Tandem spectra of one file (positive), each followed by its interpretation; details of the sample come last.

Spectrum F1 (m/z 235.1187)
70.0654[10] <C4H8N+>
70.8867[1]
82.0527[1]
90.9766[4]
110.0714[19] <C5H8N3+>
113.9637[2]
132.9874[1]
162.1025[6] <C9H12N3+ (C2H3NO2 lost)>
166.0613[5] <C7H8N3O2+ (C4H7N lost)>
193.9306[3]
207.1243[4] <C10H15N4O+ (CO lost)>
213.9228[3]
216.9821[1]
217.1084[1] <C11H13N4O+ (H2O lost)>
222.9676[1]
235.1189[100] <C11H15N4O2+ (precursor)>
Result: C11H14N4O2, [M+H]+: Cyclo(his-pro) or an isomer (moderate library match). O=C1NC(Cc2c[nH]cn2)C(=O)N2CCCC12. Compound class: Carboxylic acids and derivatives. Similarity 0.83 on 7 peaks. Elutes at 0.3 min.

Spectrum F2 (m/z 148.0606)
56.0500[7] <C3H6N+ (C2H4O4 lost)>
78.9973[2]
84.0445[100] <C4H6NO+ (CH2O2 + H2O lost)>
84.0809[13]
85.0479[6]
88.9527[3]
89.9399[5]
97.0076[5]
102.0550[33] <C4H8NO2+ (CH2O2 lost)>
104.0530[4]
107.9505[8]
120.0239[4]
121.0288[3]
125.9613[5]
130.0081[3]
130.0502[27] <C5H8NO3+ (H2O lost)>
130.0865[9]
130.9667[14]
133.0321[4]
148.0607[8] <C5H10NO4+ (precursor)>
Result: glutamic acid, NC(CCC(=O)O)C(=O)O; C5H9NO4, [M+H]+. No standard was run. Likely class: Carboxylic acids and derivatives. (p = 0.91). Elutes at 0.3 min.
Possible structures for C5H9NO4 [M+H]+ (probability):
glutamic acid, NC(CCC(=O)O)C(=O)O, p=0.91
other, p=0.09

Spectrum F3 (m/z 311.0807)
68.0498[3]
92.0495[16] <C6H6N+>
93.0572[2]
108.0445[39] <C6H6NO+>
109.0480[2]
110.0602[3] <C6H8NO+>
154.0613[3] <C6H8N3O2+>
155.0690[7]
156.0115[65] <C6H6NO2S+>
156.0768[77] <C6H10N3O2+>
157.0148[4]
157.0801[4]
158.0071[2]
173.0582[4]
218.0233[11] <C6H8N3O4S+ (C6H7N lost)>
230.0803[2]
236.0335[2]
245.1032[19] <C12H13N4O2+ (H2O2S lost)>
246.1066[3]
311.0808[100] <C12H15N4O4S+ (precursor)>
Result: Putatively Sulfadimethoxine (C12H14N4O4S, [M+H]+): COc1cc(NS(=O)(=O)c2ccc(N)cc2)nc(OC)n1 The spectrum does not separate it from Sulfadoxine (COc1ncnc(NS(=O)(=O)c2ccc(N)cc2)c1OC). Compound class: Benzenoids > Benzene and substituted derivatives. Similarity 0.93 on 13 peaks. Elutes at 3.4 min.

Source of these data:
Acquired on: Q Exactive
Run details: run type: blank
Study: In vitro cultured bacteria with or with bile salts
